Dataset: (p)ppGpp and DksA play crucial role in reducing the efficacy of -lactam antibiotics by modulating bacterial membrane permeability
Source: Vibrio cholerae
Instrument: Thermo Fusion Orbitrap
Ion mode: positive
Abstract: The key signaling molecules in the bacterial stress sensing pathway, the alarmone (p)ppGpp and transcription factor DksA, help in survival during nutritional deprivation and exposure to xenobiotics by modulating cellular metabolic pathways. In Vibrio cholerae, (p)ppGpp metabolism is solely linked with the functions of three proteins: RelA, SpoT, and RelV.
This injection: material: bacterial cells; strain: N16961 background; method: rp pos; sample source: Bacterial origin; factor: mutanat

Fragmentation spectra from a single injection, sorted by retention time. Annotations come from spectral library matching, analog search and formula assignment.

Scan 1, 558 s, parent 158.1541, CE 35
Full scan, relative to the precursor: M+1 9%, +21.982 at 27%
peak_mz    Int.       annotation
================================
57.0702    23         C4H9+
74.0603    1
84.9602    5
102.0918   42         C5H12NO+
116.1077   1
158.1546   100        C9H20NO+ precursor
Result: C9H20NO+; most likely C9H19NO as [M+H]+. No structure assigned. Confidence 0.96.

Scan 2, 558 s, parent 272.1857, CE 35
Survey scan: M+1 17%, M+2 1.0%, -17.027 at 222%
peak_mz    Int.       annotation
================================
57.0702    11         C4H9+
81.0701    3
95.0859    6          C7H11+
107.0860   4          C8H11+
109.1017   21         C8H13+
111.0808   5          C7H11O+
125.0965   5          C8H13O+
135.0809   4          C9H11O+
137.0967   6          C9H13O+
139.0759   12         C8H11O2+
149.1331   11         C11H17+
151.1486   9          C11H19+
153.0916   3
167.1437   11         C11H19O+
191.1436   3
195.1386   100        C12H19O2+
237.1489   3
255.1599   50         C14H23O4+
Result: The ion is C14H26NO4+. Confidence 1.00.

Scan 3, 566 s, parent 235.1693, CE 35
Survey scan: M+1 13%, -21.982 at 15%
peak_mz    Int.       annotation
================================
57.0337    22         C3H5O+
57.0701    16         C4H9+
59.0494    16         C3H7O+
83.0495    9          C5H7O+
91.0545    9          C7H7+
93.0703    9          C7H9+
95.0860    9          C7H11+
101.0600   18         C5H9O2+
105.0702   16         C8H9+
121.1017   40         C9H13+
133.1016   9          C10H13+
135.1173   12         C10H15+
149.9940   10
163.1121   11         C11H15O+
177.1280   10         C12H17O+
179.1439   40         C12H19O+
217.1597   15         C15H21O+
235.1700   100        C15H23O2+ precursor
Result: The ion is C15H23O2+. Confidence 0.99.

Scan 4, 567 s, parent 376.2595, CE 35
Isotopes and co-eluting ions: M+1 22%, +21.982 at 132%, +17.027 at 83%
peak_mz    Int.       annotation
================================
57.0703    15         C4H9+
110.1389   1
118.0458   1
126.0552   3          C6H8NO2+
130.1227   1          C7H16NO+
139.0821   1
209.1292   6          C11H17N2O2+
210.1134   1          C11H16NO3+
218.1298   2          C12H16N3O+
219.1145   1          C12H15N2O2+
227.2838   1
275.1766   5          C16H23N2O2+
292.2036   5          C16H26N3O2+
293.1874   7          C16H25N2O3+
302.1875   13         C17H24N3O2+
320.1665   1
358.2506   1          C21H32N3O2+
376.2609   100        C21H34N3O3+ precursor
Result: The ion is C21H34N3O3+. Confidence 0.97.

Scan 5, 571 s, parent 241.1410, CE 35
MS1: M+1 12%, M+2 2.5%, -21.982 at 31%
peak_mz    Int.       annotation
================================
55.0546    1          C4H7+
59.0494    2          C3H7O+
69.0700    1          C5H9+
75.9316    1
81.0703    1          C6H9+
128.0713   1
195.1360   1          C10H20NaO2+
241.1419   100        C11H22NaO4+ precursor
Result: C11H22NaO4+; most likely C11H22O4 as [M+Na]+. No structure assigned. Another ion of the same compound would help confirm this. Confidence 0.92.

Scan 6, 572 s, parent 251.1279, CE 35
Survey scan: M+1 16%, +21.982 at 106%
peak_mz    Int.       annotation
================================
57.0702    100        C4H9+
59.0495    26         C3H7O+
68.9975    20         C3HO2+
69.0703    17         C5H9+
79.0544    7          C6H7+
81.0703    40         C6H9+
97.0652    27         C6H9O+
105.0702   6          C8H9+
107.0860   6          C8H11+
119.0858   6          C9H11+
125.0601   6          C7H9O2+
135.0443   7          C8H7O2+
149.0602   11         C9H9O2+
159.1176   14         C12H15+
177.1281   55         C12H17O+
195.0659   35         C10H11O4+
205.1229   21         C13H17O2+
251.1286   76         C14H19O4+ precursor
Result: C14H19O4+; most likely C14H18O4 as [M+H]+. No structure assigned. Confidence 0.96.
Candidates for C14H18O4 [M+H]+, with the chance of each: 3,6-ditert-butylfuro[3,2-b]furan-2,5-dione, CC(C)(C)C1=C2OC(=O)C(C(C)(C)C)=C2OC1=O (0.10); 1,4-ditert-butylfuro[3,4-c]furan-3,6-dione, CC(C)(C)C1=C2C(=O)OC(C(C)(C)C)=C2C(=O)O1 (0.07); C=CC1(C)COC(=O)C12OC(C(C)CC)=CC2=O (0.06); something else (0.77)

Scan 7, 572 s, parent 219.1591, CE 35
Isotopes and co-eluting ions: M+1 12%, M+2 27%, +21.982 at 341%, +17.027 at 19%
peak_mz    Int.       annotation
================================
57.0702    19         C4H9+
59.0495    100        C3H7O+
87.0445    12         C4H7O2+
137.0602   3
203.1436   3
Result: C11H23O4+; most likely C11H22O4 as [M+H]+. No structure assigned. Confidence 0.99.

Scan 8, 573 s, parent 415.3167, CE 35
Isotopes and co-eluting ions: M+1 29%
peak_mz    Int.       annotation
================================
55.8977    4
80.9479    7
119.0860   23         C9H11+
141.1558   5
306.2802   100        C20H36NO+
323.3070   12         C20H39N2O+
324.2903   7          C20H38NO2+
352.2866   9          C21H38NO3+
355.8134   5
369.3124   13         C21H41N2O3+
398.2910   14         C22H40NO5+
415.3186   40         C22H43N2O5+ precursor
Result: Ion formula probably C22H43N2O5+. Confidence 0.74.

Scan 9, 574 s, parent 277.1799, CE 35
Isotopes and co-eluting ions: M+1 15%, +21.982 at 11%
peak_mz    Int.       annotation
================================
57.0702    50         C4H9+
58.0733    4
59.0495    20         C3H7O+
60.0528    6
71.0857    4
85.1013    4          C6H13+
89.8749    3
120.1451   3
130.9666   3
147.0445   10         C9H7O2+
165.0551   7          C9H9O3+
167.9171   4
179.1073   21         C11H15O2+
192.0892   4
221.1175   7          C13H17O3+
235.1700   98         C15H23O2+
277.1809   100        C17H25O3+ precursor
Result: The ion is C17H25O3+. Confidence 0.99.

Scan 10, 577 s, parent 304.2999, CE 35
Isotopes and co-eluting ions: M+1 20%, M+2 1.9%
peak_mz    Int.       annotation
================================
57.0702    2
58.0655    24         C3H8N+
69.0703    12         C5H9+
75.0264    3
91.0547    81         C7H7+
111.1174   12         C8H15+
212.2379   24         C14H30N+
304.3010   100        C21H38N+ precursor
Result: [M]+ of C21H38N: Benzododecinium, CCCCCCCCCCCC[N+](C)(C)Cc1ccccc1, or an isomer much like it. Confidence 0.95.
Candidates for C21H38N [M]+, with the chance of each: Benzododecinium, CCCCCCCCCCCC[N+](C)(C)Cc1ccccc1 (0.95); something else (0.05)

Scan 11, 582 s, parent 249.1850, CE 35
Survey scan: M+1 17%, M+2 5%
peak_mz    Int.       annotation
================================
69.0701    2          C5H9+
71.0493    6          C4H7O+
91.0546    2          C7H7+
93.0702    5          C7H9+
105.0702   6          C8H9+
107.0858   4          C8H11+
119.0859   6          C9H11+
121.1017   22         C9H13+
133.1016   4          C10H13+
135.0808   3          C9H11O+
135.1174   8          C10H15+
147.1172   2          C11H15+
149.0969   3          C10H13O+
163.1124   11         C11H15O+
179.1437   29         C12H19O+
189.1280   3          C13H17O+
231.1753   9          C16H23O+
249.1859   100        C16H25O2+ precursor
Result: The ion is C16H25O2+. Confidence 0.99.

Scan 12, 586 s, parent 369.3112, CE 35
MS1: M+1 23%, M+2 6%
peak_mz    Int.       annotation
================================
55.0546    2
67.0546    2
69.0703    3
81.0703    3
95.0860    3
98.0605    5          C5H8NO+
306.2803   100        C20H36NO+
323.3069   27         C20H39N2O+
352.2859   5          C21H38NO3+
369.3129   9          C21H41N2O3+ precursor
Result: C21H41N2O3+; most likely C21H40N2O3 as [M+H]+. No structure assigned. Confidence 0.95.

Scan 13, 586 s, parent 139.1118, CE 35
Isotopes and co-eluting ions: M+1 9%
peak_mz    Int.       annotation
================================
55.0544    5
60.9472    2
67.0544    3          C5H7+
69.0339    100        C4H5O+
69.0701    4
77.0388    3          C6H5+
79.0546    4          C6H7+
81.0702    4          C6H9+
82.0736    2
83.0496    10         C5H7O+
91.0545    4          C7H7+
93.0701    5          C7H9+
95.0495    4
95.0858    7          C7H11+
97.0654    9          C6H9O+
105.0702   3          C8H9+
121.1015   7          C9H13+
139.1123   76         C9H15O+ precursor
Result: [M+H]+ of Isophorone (C9H14O); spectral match. CC1=CC(=O)CC(C)(C)C1

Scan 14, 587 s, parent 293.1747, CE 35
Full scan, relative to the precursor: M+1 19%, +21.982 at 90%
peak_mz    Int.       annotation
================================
57.0702    43         C4H9+
59.0495    14         C3H7O+
71.0858    5          C5H11+
85.1015    4          C6H13+
87.0082    14         C3H3O3+
119.0859   4
121.1017   6          C9H13+
133.1015   4          C10H13+
135.0445   7          C8H7O2+
149.0240   24         C8H5O3+
163.1123   11         C11H15O+
191.1072   9          C12H15O2+
203.1436   29         C14H19O+
209.1180   9          C12H17O3+
219.1751   100        C15H23O+
237.1130   31         C13H17O4+
265.1808   12         C16H25O3+
293.1757   59         C17H25O4+ precursor
Result: C17H25O4+; most likely C17H24O4 as [M+H]+. No structure assigned. Confidence 0.96.

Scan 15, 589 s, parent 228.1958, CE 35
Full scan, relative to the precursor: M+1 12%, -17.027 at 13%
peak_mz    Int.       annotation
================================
55.0546    42         C4H7+
57.0702    10         C4H9+
67.0546    76         C5H7+
69.0702    19         C5H9+
79.0546    7          C6H7+
81.0704    54         C6H9+
83.0860    35         C6H11+
91.0546    10         C7H7+
93.0701    18         C7H9+
95.0860    100        C7H11+
97.1014    18         C7H13+
105.0705   9          C8H9+
107.0860   12         C8H11+
109.1015   48         C8H13+
111.0809   8          C7H11O+
147.1172   8          C11H15+
175.1486   34         C13H19+
193.1593   12         C13H21O+
Result: The ion is C13H26NO2+. Confidence 1.00.

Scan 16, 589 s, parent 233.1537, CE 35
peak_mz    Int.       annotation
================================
57.0338    100        C3H5O+
58.9836    4
59.0495    37         C3H7O+
72.0446    5
81.0701    11         C6H9+
91.0546    5          C7H7+
95.0858    5          C7H11+
135.0814   5          C9H11O+
141.0661   9
149.9771   5
149.9955   5
151.0758   70         C9H11O2+
204.8047   5
233.1536   16         C15H21O2+ precursor
Result: The ion is C15H21O2+. Confidence 1.00.

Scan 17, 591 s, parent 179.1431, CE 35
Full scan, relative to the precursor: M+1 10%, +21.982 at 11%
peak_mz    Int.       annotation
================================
57.0701    16         C4H9+
59.0494    14         C3H7O+
67.0545    24         C5H7+
81.0702    14         C6H9+
86.9930    14
91.0545    11         C7H7+
95.0860    90         C7H11+
105.0702   12         C8H9+
107.0858   12         C8H11+
109.0651   11         C7H9O+
109.1016   12         C8H13+
119.0860   13         C9H11+
121.1017   36         C9H13+
123.0807   25         C8H11O+
135.1174   15         C10H15+
137.0967   72         C9H13O+
137.1328   49         C10H17+
179.1436   100        C12H19O+ precursor
Result: C12H19O+; most likely C12H18O as [M+H]+. No structure assigned. Confidence 0.74.

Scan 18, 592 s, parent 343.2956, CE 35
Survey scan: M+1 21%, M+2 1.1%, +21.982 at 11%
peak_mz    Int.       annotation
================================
57.0703    4          C4H9+
71.0859    3          C5H11+
85.1016    2          C6H13+
95.0860    4          C7H11+
109.1016   3          C8H13+
183.1750   3          C12H23O+
240.2331   100        C15H30NO+
Result: [M+H]+ of Lauramidopropyl betaine (C19H38N2O3); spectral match. C(CCCCCC)CCCCC(=O)NCCC[N+](C)(C)CC(=O)[O-] Branching and double-bond position are not determined by this spectrum.

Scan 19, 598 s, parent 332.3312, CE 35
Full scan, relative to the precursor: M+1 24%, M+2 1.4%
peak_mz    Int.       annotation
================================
58.0655    23         C3H8N+
69.0700    2
84.9598    2
91.0547    65         C7H7+
93.0701    3
95.0857    5          C7H11+
97.0651    2
107.0857   5          C8H11+
109.1014   5          C8H13+
119.0860   2
121.1013   4          C9H13+
135.1173   12         C10H15+
153.1276   2
191.1801   3          C14H23+
223.0639   9
225.0435   10
240.2694   25         C16H34N+
332.3323   100        C23H42N+ precursor
Result: [M]+ of C23H42N: Benzyl-dimethyl-tetradecylammonium, CCCCCCCCCCCCCC[N+](C)(C)Cc1ccccc1, or an isomer much like it. Confidence 0.93.
Candidates for C23H42N [M]+, with the chance of each: Benzyl-dimethyl-tetradecylammonium, CCCCCCCCCCCCCC[N+](C)(C)Cc1ccccc1 (0.93); something else (0.07)

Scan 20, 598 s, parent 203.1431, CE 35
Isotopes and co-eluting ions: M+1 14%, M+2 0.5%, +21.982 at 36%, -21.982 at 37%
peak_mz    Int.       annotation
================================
69.0703    68         C5H9+
91.0547    29         C7H7+
95.0496    47         C6H7O+
95.0859    25         C7H11+
97.0652    19         C6H9O+
105.0704   59         C8H9+
107.0860   22         C8H11+
119.0860   57         C9H11+
131.0860   22         C10H11+
133.1017   22         C10H13+
142.0782   37         C11H10+•
143.0860   33         C11H11+
145.1018   34         C11H13+
157.1018   49         C12H13+
159.1173   40         C12H15+
170.1094   21         C13H14+•
185.1329   27         C14H17+
203.1437   100        C14H19O+ precursor
Result: The ion is C14H19O+. Confidence 1.00.

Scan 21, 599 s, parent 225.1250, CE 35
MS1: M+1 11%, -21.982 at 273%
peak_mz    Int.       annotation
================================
53.0251    41
55.0544    42         C4H7+
57.0701    95         C4H9+
59.0443    49
81.0704    75         C6H9+
95.0859    100        C7H11+
128.0119   51
199.8989   43
Result: The ion is C14H18NaO+. Another ion of the same compound would help confirm this. Confidence 0.98.

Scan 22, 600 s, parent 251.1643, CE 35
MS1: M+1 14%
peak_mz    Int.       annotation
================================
57.0338    2
57.0701    3
59.0495    18         C3H7O+
67.0545    5          C5H7+
81.0702    3
85.0652    2
95.0858    3
109.0650   4          C7H9O+
109.1014   6          C8H13+
121.1016   3
123.0810   100        C8H11O+
123.9967   2
145.1020   8          C11H13+
149.9922   2
157.1014   2
187.1485   15         C14H19+
205.1594   10         C14H21O+
251.1644   7          C15H23O3+ precursor
Result: The ion is C15H23O3+. Confidence 1.00.

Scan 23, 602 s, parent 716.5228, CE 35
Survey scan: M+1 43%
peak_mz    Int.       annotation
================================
67.0547    8          C5H7+
69.0703    9          C5H9+
81.0704    11         C6H9+
83.0860    8          C6H11+
93.0704    4
95.0861    12         C7H11+
97.1017    6          C7H13+
107.0861   3
109.1017   6          C8H13+
111.1174   2
121.1018   6          C9H13+
123.1174   3
135.1174   5          C10H15+
149.1331   2
237.2222   2
265.2537   2
280.2646   3
575.5060   100        C37H67O4+
Result: [M+H]+ of PE 34:2, C39H74NO8P (rule-based lipid annotation).

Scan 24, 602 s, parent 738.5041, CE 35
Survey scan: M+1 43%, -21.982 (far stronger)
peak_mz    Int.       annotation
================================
67.0546    11         C5H7+
69.0703    12         C5H9+
71.0859    7          C5H11+
81.0703    17         C6H9+
83.0860    11         C6H11+
93.0703    5          C7H9+
95.0860    18         C7H11+
97.1016    8          C7H13+
109.1016   9          C8H13+
120.9666   54
121.1017   8          C9H13+
135.1174   7          C10H15+
164.0089   65         C2H8NNaO4P+
549.4897   100        C35H65O4+
575.5056   18         C37H67O4+
597.4878   30         C37H66NaO4+
695.4650   22         C37H69NaO8P+
738.5073   58         C39H74NNaO8P+ precursor
Result: C39H74NNaO8P+; most likely C39H74NO8P as [M+Na]+. No structure assigned. Confidence 0.93.

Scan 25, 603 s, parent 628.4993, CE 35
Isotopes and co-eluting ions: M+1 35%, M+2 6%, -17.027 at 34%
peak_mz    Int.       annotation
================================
57.0703    24         C4H9+
71.0860    29         C5H11+
73.0650    8          C4H9O+
83.0859    4          C6H11+
85.1016    17         C6H13+
87.0443    7          C4H7O2+
89.0602    100        C4H9O2+
97.1014    6          C7H13+
117.0913   6          C6H13O2+
133.0865   52         C6H13O3+
177.1126   20         C8H17O4+
221.1395   5          C10H21O5+
285.2797   12         C18H37O2+
329.3062   7          C20H41O3+
415.2560   10         C18H39O10+
567.4495   5
611.4763   38         C32H67O10+
628.5026   23         C32H70NO10+ precursor
Result: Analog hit: Polidocanol | CCCCCCCCCCCCOCCOCCOCCOCCOCCOCCOCCOCCOCCO | [M+NH4]+ | delta +28.0313 | +C2H4. So [M+NH4]+ of C32H66O10. Reads as C2H4 more (chain two carbons longer, or two methyls). The scaffold is a hypothesis.

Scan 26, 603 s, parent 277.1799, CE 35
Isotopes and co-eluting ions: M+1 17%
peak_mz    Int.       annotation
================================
57.0702    77         C4H9+
59.0495    10         C3H7O+
60.0527    3
71.0858    5          C5H11+
85.1015    4
108.9872   2
119.0496   12         C8H7O+
135.0479   2
147.0446   100        C9H7O2+
165.0553   80         C9H9O3+
177.1288   3
179.1069   4          C11H15O2+
194.0280   2
203.1075   18         C13H15O2+
221.1179   35         C13H17O3+
235.1705   7          C15H23O2+
259.1703   3
277.1801   9          C17H25O3+ precursor
Result: The ion is C17H25O3+. Confidence 1.00.

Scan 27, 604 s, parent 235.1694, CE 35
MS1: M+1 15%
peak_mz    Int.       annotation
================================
57.0702    40         C4H9+
59.0494    3          C3H7O+
81.0703    1
95.0496    1
101.0600   3          C5H9O2+
107.0494   1
109.1013   1
121.1017   2          C9H13+
123.0444   3          C7H7O2+
179.1073   27         C11H15O2+
235.1701   100        C15H23O2+ precursor
Result: The ion is C15H23O2+. Confidence 1.00.

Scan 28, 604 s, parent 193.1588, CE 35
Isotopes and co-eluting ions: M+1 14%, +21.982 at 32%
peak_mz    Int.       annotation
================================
55.0546    17         C4H7+
59.0495    53         C3H7O+
67.0546    38         C5H7+
69.0703    22         C5H9+
81.0703    32         C6H9+
83.0860    21         C6H11+
91.0548    19         C7H7+
93.0704    24         C7H9+
95.0861    47         C7H11+
105.0704   21         C8H9+
107.0860   52         C8H11+
109.1017   45         C8H13+
119.0860   31         C9H11+
123.0810   19         C8H11O+
135.1174   27         C10H15+
137.0967   100        C9H13O+
175.1488   18         C13H19+
193.1594   95         C13H21O+ precursor
Result: The ion is C13H21O+. Confidence 1.00.

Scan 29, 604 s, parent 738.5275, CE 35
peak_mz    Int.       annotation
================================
67.0546    9          C5H7+
69.0703    11         C5H9+
71.0859    6          C5H11+
81.0703    16         C6H9+
83.0860    11         C6H11+
85.1016    5          C6H13+
93.0704    5          C7H9+
95.0860    16         C7H11+
97.1016    8          C7H13+
109.1017   8          C8H13+
120.9667   45
121.1016   7          C9H13+
135.1174   6          C10H15+
164.0089   54
549.4899   100        C35H65O4+
575.5059   17         C37H67O4+
597.4877   26         C32H70O7P+
695.4647   19
Result: C38H77NO10P+; most likely C38H73O10P as [M+NH4]+. No structure assigned. Confidence 0.94.
